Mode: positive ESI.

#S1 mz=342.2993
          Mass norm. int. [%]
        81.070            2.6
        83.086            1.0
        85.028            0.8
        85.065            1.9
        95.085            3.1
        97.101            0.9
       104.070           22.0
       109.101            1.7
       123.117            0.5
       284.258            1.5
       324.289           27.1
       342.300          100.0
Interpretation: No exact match. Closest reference: a known compound, CCCCCCCCCCCCCCCC(=O)NCC(C)O ([M+H]+ 314.3054), shifted by +27.9949 (+CO). Likely C20H39NO3, observed as [M+H]+. The formula is firmer than the structure. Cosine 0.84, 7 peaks. It comes off at 4.0 min.
Assigned peaks: 342.300 C20H40NO3+ (precursor) | 324.289 C20H38NO2+ loss of H2O | 123.117 C9H15+ | 109.101 C8H13+ | 104.070 C4H10NO2+ | 97.101 C7H13+ | 95.085 C7H11+ | 83.086 C6H11+ | 81.070 C6H9+

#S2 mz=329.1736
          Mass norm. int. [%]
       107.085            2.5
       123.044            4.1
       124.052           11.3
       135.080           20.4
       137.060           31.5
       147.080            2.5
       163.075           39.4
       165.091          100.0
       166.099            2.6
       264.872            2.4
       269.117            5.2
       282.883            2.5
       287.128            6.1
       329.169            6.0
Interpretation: Composition C20H25O4+; not identified further. It comes off at 4.2 min.
Assigned peaks: 287.128 C17H19O4+ loss of C3H6 | 269.117 C17H17O3+ loss of C3H8O | 165.091 C10H13O2+ | 163.075 C10H11O2+ | 137.060 C8H9O2+ | 135.080 C9H11O+ | 124.052 C7H8O2+• | 123.044 C7H7O2+

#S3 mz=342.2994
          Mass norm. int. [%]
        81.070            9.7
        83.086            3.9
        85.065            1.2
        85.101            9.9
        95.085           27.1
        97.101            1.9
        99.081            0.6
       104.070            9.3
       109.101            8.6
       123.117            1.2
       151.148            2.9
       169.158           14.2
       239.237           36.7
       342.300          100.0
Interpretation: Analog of N-palmitoylglycine (CCCCCCCCCCCCCCCC(=O)NCC(=O)O); mass difference +28.0313, +C2H4. That gives C20H39NO3 ([M+H]+). Treat the relationship as a lead only. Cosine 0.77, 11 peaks. It comes off at 4.4 min.
Assigned peaks: 342.300 C20H40NO3+ (precursor) | 239.237 C16H31O+ | 151.148 C11H19+ | 123.117 C9H15+ | 109.101 C8H13+ | 104.070 C4H10NO2+ | 99.081 C6H11O+ | 97.101 C7H13+ | 95.085 C7H11+ | 85.101 C6H13+ | 85.065 C5H9O+ | 83.086 C6H11+ | 81.070 C6H9+

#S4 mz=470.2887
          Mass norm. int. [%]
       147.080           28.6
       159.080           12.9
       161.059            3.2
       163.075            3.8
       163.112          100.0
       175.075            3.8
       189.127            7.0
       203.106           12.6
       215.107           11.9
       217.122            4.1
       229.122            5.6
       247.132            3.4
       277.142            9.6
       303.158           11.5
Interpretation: Composition C28H40NO5+; not identified further. It comes off at 5.2 min.
Assigned peaks: 303.158 C18H23O4+ | 277.142 C16H21O4+ | 229.122 C15H17O2+ | 217.122 C14H17O2+ | 215.107 C14H15O2+ | 203.106 C13H15O2+ | 189.127 C13H17O+ | 163.112 C11H15O+ | 159.080 C11H11O+ | 147.080 C10H11O+

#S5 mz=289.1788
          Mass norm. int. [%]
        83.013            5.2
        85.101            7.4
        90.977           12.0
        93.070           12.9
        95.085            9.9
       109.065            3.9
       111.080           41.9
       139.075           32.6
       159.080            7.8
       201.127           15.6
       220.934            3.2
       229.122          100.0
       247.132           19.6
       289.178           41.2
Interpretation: Composition C18H25O3+; not identified further. It comes off at 5.7 min.
Assigned peaks: 289.178 C18H25O3+ (precursor) | 247.132 C15H19O3+ loss of C3H6 | 229.122 C15H17O2+ loss of C3H8O | 201.127 C14H17O+ loss of C4H8O2 | 159.080 C11H11O+ | 139.075 C8H11O2+ | 111.080 C7H11O+ | 95.085 C7H11+ | 93.070 C7H9+ | 85.101 C6H13+ | 83.013 C4H3O2+

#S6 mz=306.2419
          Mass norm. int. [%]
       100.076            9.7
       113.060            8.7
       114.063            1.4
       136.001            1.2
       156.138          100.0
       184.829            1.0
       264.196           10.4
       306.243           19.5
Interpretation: Composition C19H32NO2+; not identified further. It comes off at 6.6 min.
Assigned peaks: 306.243 C19H32NO2+ (precursor) | 156.138 C9H18NO+ | 113.060 C6H9O2+ | 100.076 C5H10NO+

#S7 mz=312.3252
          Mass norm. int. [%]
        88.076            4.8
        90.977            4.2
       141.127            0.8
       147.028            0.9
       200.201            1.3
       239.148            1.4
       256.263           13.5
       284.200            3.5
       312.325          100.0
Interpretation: Ion C20H42NO+, likely [M+H]+ of C20H41NO; structure open. It comes off at 7.0 min.
Chance of each structure for C20H41NO [M+H]+: Palmitamide, N-isobutyl-, CCCCCCCCCCCCCCCC(=O)NCC(C)C: 0.10 | N-butylhexadecanamide, CCCCCCCCCCCCCCCC(=O)NCCCC: 0.05 | something else: 0.85
Assigned peaks: 312.325 C20H42NO+ (precursor) | 256.263 C16H34NO+ loss of C4H8 | 200.201 C12H26NO+ | 141.127 C9H17O+ | 88.076 C4H10NO+

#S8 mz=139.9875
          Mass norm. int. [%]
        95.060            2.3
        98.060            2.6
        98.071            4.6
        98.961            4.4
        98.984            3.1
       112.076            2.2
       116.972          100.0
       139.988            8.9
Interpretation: Not annotated. It comes off at 7.2 min.

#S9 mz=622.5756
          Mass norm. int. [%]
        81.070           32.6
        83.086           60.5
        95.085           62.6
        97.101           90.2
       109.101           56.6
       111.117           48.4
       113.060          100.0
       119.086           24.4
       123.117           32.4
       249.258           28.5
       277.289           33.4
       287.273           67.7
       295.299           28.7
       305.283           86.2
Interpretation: Tentative composition C39H76NO4+. Another ion of the same compound would help confirm this. It comes off at 8.2 min.
Assigned peaks: 305.283 C21H37O+ | 295.299 C20H39O+ | 287.273 C21H35+ | 277.289 C20H37+ | 249.258 C18H33+ | 123.117 C9H15+ | 119.086 C9H11+ | 113.060 C6H9O2+ | 111.117 C8H15+ | 109.101 C8H13+ | 97.101 C7H13+ | 95.085 C7H11+ | 83.086 C6H11+ | 81.070 C6H9+

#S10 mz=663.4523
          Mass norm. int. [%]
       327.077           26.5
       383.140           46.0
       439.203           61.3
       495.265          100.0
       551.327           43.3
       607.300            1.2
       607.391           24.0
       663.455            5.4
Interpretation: Composition C42H64O4P+; not identified further. Class: Organic phosphoric acids and derivatives. It comes off at 8.7 min.
Assigned peaks: 663.455 C42H64O4P+ (precursor) | 607.391 C38H56O4P+ loss of C4H8 | 551.327 C34H48O4P+ | 495.265 C30H40O4P+ | 439.203 C26H32O4P+ | 383.140 C22H24O4P+ | 327.077 C18H16O4P+

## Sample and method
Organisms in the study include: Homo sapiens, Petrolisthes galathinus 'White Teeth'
Mass spectrometer: Q Exactive
Study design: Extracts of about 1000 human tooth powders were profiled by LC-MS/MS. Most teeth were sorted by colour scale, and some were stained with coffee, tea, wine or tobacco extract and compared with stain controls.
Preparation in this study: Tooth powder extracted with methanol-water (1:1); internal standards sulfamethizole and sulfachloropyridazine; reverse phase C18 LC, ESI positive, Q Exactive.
Sample metadata: method: C18 reverse phase, ESI positive, Q Exactive; extract: methanol-water (1:1)
Dataset: phase2 1000 teeth
Keywords: Teeth, Stains
MassIVE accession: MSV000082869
